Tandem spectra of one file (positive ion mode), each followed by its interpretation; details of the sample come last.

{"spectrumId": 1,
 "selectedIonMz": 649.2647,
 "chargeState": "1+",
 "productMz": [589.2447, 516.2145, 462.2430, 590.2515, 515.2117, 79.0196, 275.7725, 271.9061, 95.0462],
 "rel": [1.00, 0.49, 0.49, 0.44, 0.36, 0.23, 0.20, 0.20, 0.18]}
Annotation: No annotation. tR 15.1 min.

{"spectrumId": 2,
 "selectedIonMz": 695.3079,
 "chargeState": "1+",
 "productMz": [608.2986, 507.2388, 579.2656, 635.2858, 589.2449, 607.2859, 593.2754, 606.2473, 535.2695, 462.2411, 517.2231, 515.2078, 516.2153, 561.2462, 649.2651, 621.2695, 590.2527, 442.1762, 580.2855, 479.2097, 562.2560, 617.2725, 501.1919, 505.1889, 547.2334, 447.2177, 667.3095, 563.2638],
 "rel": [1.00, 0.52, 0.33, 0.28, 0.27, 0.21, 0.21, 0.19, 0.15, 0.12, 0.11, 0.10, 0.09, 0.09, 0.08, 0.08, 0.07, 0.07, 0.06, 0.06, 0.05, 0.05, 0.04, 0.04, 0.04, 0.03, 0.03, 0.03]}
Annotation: Unassigned. tR 15.6 min.

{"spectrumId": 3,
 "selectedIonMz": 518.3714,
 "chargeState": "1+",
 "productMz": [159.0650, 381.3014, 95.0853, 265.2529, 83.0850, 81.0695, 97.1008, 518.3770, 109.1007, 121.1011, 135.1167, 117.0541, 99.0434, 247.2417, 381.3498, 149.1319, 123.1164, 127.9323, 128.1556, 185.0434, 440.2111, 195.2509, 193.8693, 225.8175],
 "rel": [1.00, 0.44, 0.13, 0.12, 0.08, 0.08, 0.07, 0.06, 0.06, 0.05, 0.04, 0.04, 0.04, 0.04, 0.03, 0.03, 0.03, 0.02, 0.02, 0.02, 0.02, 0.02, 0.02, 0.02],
 "ion": ["C7H11O4+", "C26H39NO+•", "C7H11+", "C18H33O+", "C6H11+", "C6H9+", "C7H13+", "", "C8H13+", "C9H13+", "", "", "", "", "", "", "", "", "", "", "", "", "", ""]}
Annotation: Ion formula C27H52NO8+; adduct and structure open. Confidence 1.00. tR 15.7 min.

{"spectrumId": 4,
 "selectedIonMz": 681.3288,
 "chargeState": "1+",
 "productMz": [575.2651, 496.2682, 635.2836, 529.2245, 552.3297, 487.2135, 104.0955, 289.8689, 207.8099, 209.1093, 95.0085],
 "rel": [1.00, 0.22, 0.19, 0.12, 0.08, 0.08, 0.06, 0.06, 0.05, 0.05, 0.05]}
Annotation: Unknown. tR 15.6 min.

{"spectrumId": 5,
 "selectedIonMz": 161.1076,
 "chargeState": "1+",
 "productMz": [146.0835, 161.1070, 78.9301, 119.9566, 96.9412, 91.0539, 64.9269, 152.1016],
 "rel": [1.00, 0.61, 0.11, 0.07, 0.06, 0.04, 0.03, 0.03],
 "ion": ["C9H10N2+•", "C10H13N2+ (precursor)", "", "", "", "", "", ""]}
Annotation: Ion formula C10H13N2+; adduct and structure open. Confidence 0.98. tR 15.5 min.

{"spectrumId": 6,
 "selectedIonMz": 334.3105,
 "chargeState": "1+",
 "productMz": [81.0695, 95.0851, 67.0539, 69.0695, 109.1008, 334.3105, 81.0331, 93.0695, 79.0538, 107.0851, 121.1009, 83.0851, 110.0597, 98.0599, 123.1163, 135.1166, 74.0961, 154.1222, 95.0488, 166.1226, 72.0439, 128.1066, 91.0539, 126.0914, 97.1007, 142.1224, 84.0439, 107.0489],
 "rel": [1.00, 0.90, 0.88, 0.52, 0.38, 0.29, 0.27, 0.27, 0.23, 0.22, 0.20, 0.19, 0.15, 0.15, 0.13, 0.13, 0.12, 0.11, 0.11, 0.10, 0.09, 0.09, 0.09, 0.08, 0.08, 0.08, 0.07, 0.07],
 "ion": ["C6H9+", "C7H11+", "C5H7+", "C5H9+", "C8H13+", "C22H40NO+ (precursor)", "C5H5O+", "C7H9+", "C6H7+", "C8H11+", "C9H13+", "C6H11+", "C6H8NO+", "C5H8NO+", "C9H15+", "C10H15+ (C12H25NO lost)", "C4H12N+", "C9H16NO+ (C13H24 lost)", "C6H7O+", "C10H16NO+ (C12H24 lost)", "C3H6NO+", "C7H14NO+", "C7H7+", "C7H12NO+", "C7H13+", "C8H16NO+ (C14H24 lost)", "C4H6NO+", "C7H7O+"]}
Annotation: Ion formula C22H40NO+; adduct and structure open. Class: Fatty Acyls. Confidence 1.00. tR 15.5 min.

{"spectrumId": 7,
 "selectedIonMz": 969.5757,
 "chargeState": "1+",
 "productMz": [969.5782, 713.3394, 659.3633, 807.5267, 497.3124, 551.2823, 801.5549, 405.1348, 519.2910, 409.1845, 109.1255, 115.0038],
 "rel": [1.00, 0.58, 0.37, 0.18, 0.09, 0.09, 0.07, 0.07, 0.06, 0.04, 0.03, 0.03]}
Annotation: Unknown. tR 15.7 min.

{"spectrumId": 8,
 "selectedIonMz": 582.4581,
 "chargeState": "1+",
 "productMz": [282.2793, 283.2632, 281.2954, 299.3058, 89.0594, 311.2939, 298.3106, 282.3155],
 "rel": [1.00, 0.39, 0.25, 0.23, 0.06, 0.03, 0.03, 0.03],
 "ion": ["C18H36NO+", "C18H35O2+", "", "", "C4H9O2+", "", "", ""]}
Annotation: Ion formula C30H64NO9+; adduct and structure open. Confidence 0.92. tR 15.7 min.

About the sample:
Organism or sample type: Piper nigrum
Method: Orbitrap ID-X, LC-MS/MS
Dataset: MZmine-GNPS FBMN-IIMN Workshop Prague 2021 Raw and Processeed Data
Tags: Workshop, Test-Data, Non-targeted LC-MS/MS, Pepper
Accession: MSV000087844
